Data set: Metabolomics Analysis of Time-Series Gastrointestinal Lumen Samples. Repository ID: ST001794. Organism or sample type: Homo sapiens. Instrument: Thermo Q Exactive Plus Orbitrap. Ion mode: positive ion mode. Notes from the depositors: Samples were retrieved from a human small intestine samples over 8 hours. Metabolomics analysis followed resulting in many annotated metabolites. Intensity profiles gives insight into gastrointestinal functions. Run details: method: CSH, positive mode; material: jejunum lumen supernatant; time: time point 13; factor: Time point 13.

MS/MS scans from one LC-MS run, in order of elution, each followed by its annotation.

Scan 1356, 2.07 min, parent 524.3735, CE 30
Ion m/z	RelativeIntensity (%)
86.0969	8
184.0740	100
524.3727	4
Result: Ion formula C26H55NO7P+; adduct and structure open. Likely class: Glycerophospholipids.
Fragment ions: 524.3727 = precursor; 184.0740 = C5H15NO4P+; 86.0969 = C5H12N+

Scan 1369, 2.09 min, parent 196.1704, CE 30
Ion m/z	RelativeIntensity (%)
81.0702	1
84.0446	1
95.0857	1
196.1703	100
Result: Ion formula C12H22NO+; adduct and structure open.
Fragment ions: 196.1703 = precursor; 95.0857 = C7H11+; 84.0446 = C4H6NO+; 81.0702 = C6H9+

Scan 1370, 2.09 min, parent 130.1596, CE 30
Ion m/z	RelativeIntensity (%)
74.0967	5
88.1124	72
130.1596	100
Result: Ion formula C8H20N+; adduct and structure open. Likely class: Organonitrogen compounds.
Fragment ions: 130.1596 = precursor; 88.1124 = C5H14N+ loss of C3H6; 74.0967 = C4H12N+ loss of C4H8

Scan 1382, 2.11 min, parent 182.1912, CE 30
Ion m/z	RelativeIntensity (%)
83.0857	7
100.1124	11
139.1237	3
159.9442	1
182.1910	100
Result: Ion formula C12H24N+; adduct and structure open.
Fragment ions: 182.1910 = precursor; 100.1124 = C6H14N+ loss of C6H10; 83.0857 = C6H11+ loss of C6H13N

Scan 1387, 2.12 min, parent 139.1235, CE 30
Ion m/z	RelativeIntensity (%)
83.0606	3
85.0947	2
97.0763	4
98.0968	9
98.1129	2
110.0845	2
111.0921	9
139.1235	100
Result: Ion formula C8H15N2+; adduct and structure open.
Fragment ions: 139.1235 = precursor; 111.0921 = C6H11N2+ loss of C2H4; 98.0968 = C6H12N+ loss of C2H3N; 97.0763 = C5H9N2+ loss of C3H6; 83.0606 = C4H7N2+ loss of C4H8

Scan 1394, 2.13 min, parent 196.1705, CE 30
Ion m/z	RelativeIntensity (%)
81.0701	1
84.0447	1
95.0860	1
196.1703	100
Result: Ion formula C12H22NO+; adduct and structure open.
Fragment ions: 196.1703 = precursor; 95.0860 = C7H11+; 84.0447 = C4H6NO+; 81.0701 = C6H9+

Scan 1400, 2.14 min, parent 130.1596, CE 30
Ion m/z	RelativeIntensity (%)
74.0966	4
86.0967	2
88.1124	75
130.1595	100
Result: Ion formula C8H20N+; adduct and structure open. Likely class: Organonitrogen compounds.
Fragment ions: 130.1595 = precursor; 88.1124 = C5H14N+ loss of C3H6; 74.0966 = C4H12N+ loss of C4H8

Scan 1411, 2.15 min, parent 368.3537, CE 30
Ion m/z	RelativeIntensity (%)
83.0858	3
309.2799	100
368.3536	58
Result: Ion formula C23H46NO2+; adduct and structure open.
Fragment ions: 368.3536 = precursor; 309.2799 = C20H37O2+ loss of C3H9N
